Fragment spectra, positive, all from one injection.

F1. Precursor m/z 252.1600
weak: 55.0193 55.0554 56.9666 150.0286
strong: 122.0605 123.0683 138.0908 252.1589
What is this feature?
Ion C14H22NO3+, likely [M+H]+ of C14H21NO3; structure open. RT 14.1 min.
Assigned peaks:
  55.0554: C4H7+
  122.0605: C7H8NO+
  123.0683: C7H9NO+•
  138.0908: C8H12NO+
  252.1589: C14H22NO3+ (precursor)

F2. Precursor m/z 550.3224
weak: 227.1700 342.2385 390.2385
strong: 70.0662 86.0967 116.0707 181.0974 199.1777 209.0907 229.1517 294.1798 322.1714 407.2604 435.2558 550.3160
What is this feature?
Ion C27H44N5O7+, likely [M+H]+ of C27H43N5O7; structure open. Class: Polypeptides. RT 14.5 min.
Structure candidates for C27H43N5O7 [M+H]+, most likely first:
  CCC(C)C(NC(=O)C1CCCN1C(=O)C1CCC(=O)N1)C(=O)NC(C(=O)N1CCCC1C(=O)O)C(C)CC (in silico): 0.11
  other: 0.89
Assigned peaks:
  70.0662: C4H8N+
  86.0967: C5H12N+
  116.0707: C5H10NO2+
  181.0974: C9H13N2O2+
  322.1714: C11H24N5O6+
  390.2385: C21H32N3O4+

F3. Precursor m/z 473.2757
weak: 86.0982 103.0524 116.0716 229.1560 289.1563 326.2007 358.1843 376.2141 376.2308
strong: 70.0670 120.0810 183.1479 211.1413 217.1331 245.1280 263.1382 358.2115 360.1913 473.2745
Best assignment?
Ion C25H37N4O5+, likely [M+H]+ of C25H36N4O5; structure open. RT 14.2 min.
Structure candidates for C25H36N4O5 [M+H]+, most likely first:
  CC(C)CC(N)C(=O)N1CCCC1C(=O)NC(Cc1ccccc1)C(=O)N1CCCC1C(=O)O (in silico): 0.12
  CCC(C)C(N)C(=O)N1CCCC1C(=O)NC(Cc1ccccc1)C(=O)N1CCCC1C(=O)O (in silico): 0.06
  other: 0.82
Assigned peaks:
  116.0716: C5H10NO2+
  120.0810: C8H10N+
  211.1413: C6H19N4O4+
  217.1331: C13H17N2O+
  229.1560: C11H21N2O3+
  245.1280: C14H17N2O2+
  263.1382: C14H19N2O3+
  358.2115: C20H28N3O3+
  360.1913: C19H26N3O4+
  473.2745: C25H37N4O5+ (precursor)

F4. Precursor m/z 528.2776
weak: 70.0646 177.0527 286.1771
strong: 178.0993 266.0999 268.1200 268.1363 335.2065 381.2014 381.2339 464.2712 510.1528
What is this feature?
Ion C25H39N5NaO6+, likely [M+Na]+ of C25H39N5O6; structure open. Another ion of the same compound would help confirm this. RT 14.2 min.
Assigned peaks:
  70.0646: C4H8N+
  177.0527: C8H10NaO3+
  178.0993: C11H14O2+•
  381.2339: C18H34N2NaO5+

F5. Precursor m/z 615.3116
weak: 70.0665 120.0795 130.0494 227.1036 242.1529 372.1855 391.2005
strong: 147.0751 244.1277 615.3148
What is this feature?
Ion C30H43N6O8+, likely [M+H]+ of C30H42N6O8; structure open. RT 14.2 min.
Structure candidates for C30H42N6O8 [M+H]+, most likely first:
  CCC(C)C(NC(=O)C1CCC(=O)N1)C(=O)NC(Cc1ccccc1)C(=O)N1CCCC1C(=O)NC(CCC(N)=O)C(=O)O (in silico): 0.14
  other: 0.86
Assigned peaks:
  130.0494: C5H8NO3+
  372.1855: C15H26N5O6+
  615.3148: C30H43N6O8+ (precursor)

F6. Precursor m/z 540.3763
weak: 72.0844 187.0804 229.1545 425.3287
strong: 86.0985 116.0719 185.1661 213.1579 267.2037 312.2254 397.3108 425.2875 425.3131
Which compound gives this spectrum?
Ion C27H50N5O6+, likely [M+H]+ of C27H49N5O6; structure open. RT 14.1 min.
Assigned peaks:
  116.0719: C5H10NO2+
  185.1661: C10H21N2O+
  229.1545: C11H21N2O3+
  267.2037: C10H27N4O4+
  312.2254: C11H30N5O5+
  397.3108: C25H39N3O+•
  425.2875: C24H41O6+
  425.3131: C22H41N4O4+

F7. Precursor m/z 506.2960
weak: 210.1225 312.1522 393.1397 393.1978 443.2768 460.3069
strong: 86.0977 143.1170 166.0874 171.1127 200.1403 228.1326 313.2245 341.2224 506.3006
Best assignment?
Ion C25H40N5O6+, likely [M+H]+ of C25H39N5O6; structure open. RT 14.2 min.
Assigned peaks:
  86.0977: C5H12N+
  166.0874: C9H12NO2+
  171.1127: C8H15N2O2+
  200.1403: C9H18N3O2+
  210.1225: C10H16N3O2+
  313.2245: C15H29N4O3+
  341.2224: C21H29N2O2+
  506.3006: C25H40N5O6+ (precursor)

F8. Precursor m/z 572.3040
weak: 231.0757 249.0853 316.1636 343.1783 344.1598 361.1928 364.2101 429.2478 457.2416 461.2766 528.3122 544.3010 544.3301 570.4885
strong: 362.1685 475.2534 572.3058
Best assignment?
Ion C27H43N5NaO7+, likely [M+Na]+ of C27H43N5O7; structure open. RT 14.5 min.
Assigned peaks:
  249.0853: C10H14N2NaO4+
  457.2416: C22H34N4NaO5+
  572.3058: C27H43N5NaO7+ (precursor)

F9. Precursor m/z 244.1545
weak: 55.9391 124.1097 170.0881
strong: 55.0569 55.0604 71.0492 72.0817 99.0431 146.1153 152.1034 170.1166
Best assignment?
Composition C12H22NO4+; not identified further. RT 14.1 min.
Assigned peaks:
  71.0492: C4H7O+
  72.0817: C4H10N+
  99.0431: C5H7O2+
  170.1166: C9H16NO2+ (loss of C3H6O2)

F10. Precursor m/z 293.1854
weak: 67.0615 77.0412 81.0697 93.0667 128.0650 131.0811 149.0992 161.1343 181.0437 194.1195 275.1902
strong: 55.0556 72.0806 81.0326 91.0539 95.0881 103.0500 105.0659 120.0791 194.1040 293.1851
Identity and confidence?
Ion C16H25N2O3+, likely [M+H]+ of C16H24N2O3; structure open. RT 14.4 min.
Structure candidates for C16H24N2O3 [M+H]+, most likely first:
  CCOC(=O)C(Cc1ccccc1)NC(=O)C(N)C(C)C: 0.36
  other: 0.64
Assigned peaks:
  72.0806: C4H10N+
  81.0326: C5H5O+
  81.0697: C6H9+
  91.0539: C7H7+
  103.0500: C3H7N2O2+
  105.0659: C3H9N2O2+
  131.0811: C5H11N2O2+
  194.1040: C10H14N2O2+•
  293.1851: C16H25N2O3+ (precursor)

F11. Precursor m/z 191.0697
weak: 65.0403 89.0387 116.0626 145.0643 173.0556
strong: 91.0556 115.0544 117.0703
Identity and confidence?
Precursor ion composition C11H11O3+; no structure assigned. RT 14.8 min.
Assigned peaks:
  89.0387: C7H5+
  115.0544: C9H7+ (loss of C2H4O3)
  117.0703: C9H9+ (loss of C2H2O3)

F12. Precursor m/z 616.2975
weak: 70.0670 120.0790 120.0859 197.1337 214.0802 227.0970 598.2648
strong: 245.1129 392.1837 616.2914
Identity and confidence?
Ion C30H42N5O9+, likely [M+H]+ of C30H41N5O9; structure open. Class: Polypeptides. RT 14.5 min.
Structure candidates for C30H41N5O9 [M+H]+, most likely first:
  CCC(C)C(NC(=O)C1CCC(=O)N1)C(=O)NC(Cc1ccccc1)C(=O)N1CCCC1C(=O)NC(CCC(=O)O)C(=O)O (in silico): 0.10
  CC(C)CC(NC(=O)C1CCC(=O)N1)C(=O)NC(Cc1ccccc1)C(=O)N1CCCC1C(=O)NC(CCC(=O)O)C(=O)O (in silico): 0.03
  other: 0.87
Assigned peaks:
  245.1129: C10H17N2O5+
  616.2914: C30H42N5O9+ (precursor)

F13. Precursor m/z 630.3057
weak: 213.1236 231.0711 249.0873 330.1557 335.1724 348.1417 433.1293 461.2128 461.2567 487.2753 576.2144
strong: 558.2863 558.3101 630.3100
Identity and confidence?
Ion C38H40N5O4+, likely [2M+NH4]+ of C19H18N2O2; structure open. Another ion of the same compound would help confirm this. RT 14.9 min.
Assigned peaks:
  213.1236: C10H17N2O3+
  249.0873: C12H13N2O4+
  330.1557: C16H20N5O3+
  335.1724: C16H23N4O4+
  433.1293: C26H17N4O3+
  461.2128: C32H29O3+
  487.2753: C34H35N2O+
  558.2863: C35H36N5O2+ (loss of C3H4O2)
  630.3100: C38H40N5O4+ (precursor)

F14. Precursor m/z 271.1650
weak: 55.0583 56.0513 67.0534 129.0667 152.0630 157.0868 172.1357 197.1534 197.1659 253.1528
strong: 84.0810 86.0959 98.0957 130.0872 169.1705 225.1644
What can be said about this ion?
Ion C13H23N2O4+, likely [M+H]+ of C13H22N2O4; structure open. Class: Carboxylic acids and derivatives. RT 14.3 min.
Assigned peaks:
  67.0534: C5H7+
  84.0810: C5H10N+
  86.0959: C5H12N+
  98.0957: C6H12N+
  129.0667: C5H9N2O2+
  130.0872: C6H12NO2+
  157.0868: C8H13O3+
  169.1705: C10H21N2+
  197.1534: C12H21O2+ (loss of CH2N2O2)
  197.1659: C11H21N2O+ (loss of C2H2O3)

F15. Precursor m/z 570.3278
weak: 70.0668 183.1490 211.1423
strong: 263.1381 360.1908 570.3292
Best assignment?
Ion C30H44N5O6+, likely [M+H]+ of C30H43N5O6; structure open. Class: Polypeptides. RT 14.5 min.
Structure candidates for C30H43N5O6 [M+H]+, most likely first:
  CC(C)CC(N)C(=O)N1CCCC1C(=O)N1CCCC1C(=O)N1CCCC1C(=O)NC(Cc1ccccc1)C(=O)O: 0.24
  CCC(C)C(NC(=O)C1CCCN1)C(=O)N1CCCC1C(=O)N1CCCC1C(=O)NC(Cc1ccccc1)C(=O)O (in silico): 0.05
  CCC(C)C(N)C(=O)N1CCCC1C(=O)N1CCCC1C(=O)N1CCCC1C(=O)NC(Cc1ccccc1)C(=O)O (in silico): 0.03
  other: 0.68
Assigned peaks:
  183.1490: C10H19N2O+
  570.3292: C30H44N5O6+ (precursor)

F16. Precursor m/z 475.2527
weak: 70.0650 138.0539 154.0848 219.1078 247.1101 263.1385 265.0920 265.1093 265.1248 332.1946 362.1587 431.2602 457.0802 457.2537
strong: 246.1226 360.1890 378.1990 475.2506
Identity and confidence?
Ion C22H36N4NaO6+, likely [M+Na]+ of C22H36N4O6; structure open. RT 14.0 min.
Assigned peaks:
  70.0650: C4H8N+
  265.1093: C14H17O5+
  332.1946: C16H27N3NaO3+
  360.1890: C17H27N3NaO4+
  378.1990: C17H29N3NaO5+ (loss of C5H7NO)
  475.2506: C22H36N4NaO6+ (precursor)

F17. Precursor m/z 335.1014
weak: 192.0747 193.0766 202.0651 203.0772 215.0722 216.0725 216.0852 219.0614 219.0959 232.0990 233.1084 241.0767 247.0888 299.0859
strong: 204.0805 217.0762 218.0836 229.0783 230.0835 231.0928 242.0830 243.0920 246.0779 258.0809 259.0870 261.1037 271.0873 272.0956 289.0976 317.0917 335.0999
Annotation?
Ion C19H15N2O4+, likely [M+H]+ of C19H14N2O4; structure open. RT 14.5 min.
Assigned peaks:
  193.0766: C13H9N2+
  204.0805: C15H10N+
  217.0762: C15H9N2+
  218.0836: C15H10N2+•
  230.0835: C16H10N2+•
  231.0928: C16H11N2+
  233.1084: C16H13N2+
  241.0767: C17H9N2+ (loss of C2H6O4)
  242.0830: C14H12NO3+ (loss of C5H3NO)
  243.0920: C17H11N2+ (loss of C2H4O4)
  246.0779: C13H12NO4+ (loss of C6H3N)
  258.0809: C17H10N2O+•
  259.0870: C17H11N2O+ (loss of C2H4O3)
  261.1037: C17H13N2O+ (loss of C2H2O3)
  271.0873: C18H11N2O+ (loss of CH2O2 + H2O)
  272.0956: C18H12N2O+•
  289.0976: C18H13N2O2+ (loss of CH2O2)
  317.0917: C19H13N2O3+ (loss of H2O)
  335.0999: C19H15N2O4+ (precursor)

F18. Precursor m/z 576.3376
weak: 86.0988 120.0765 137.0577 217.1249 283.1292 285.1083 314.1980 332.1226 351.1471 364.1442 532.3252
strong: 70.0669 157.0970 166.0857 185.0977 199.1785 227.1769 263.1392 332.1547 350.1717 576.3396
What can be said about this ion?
Ion C29H46N5O7+, likely [M+H]+ of C29H45N5O7; structure open. RT 14.7 min.
Assigned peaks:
  120.0765: C3H10N3O2+
  157.0970: C7H13N2O2+
  166.0857: C9H12NO2+
  227.1769: C12H23N2O2+
  263.1392: C14H19N2O3+
  283.1292: C13H19N2O5+
  285.1083: C12H17N2O6+
  332.1547: C12H22N5O6+
  350.1717: C17H24N3O5+
  576.3396: C29H46N5O7+ (precursor)

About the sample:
Source given for the study: vinegar
MS platform: Agilent 5977B,  TripleTOF5600
Material: commercial vinegar
Project: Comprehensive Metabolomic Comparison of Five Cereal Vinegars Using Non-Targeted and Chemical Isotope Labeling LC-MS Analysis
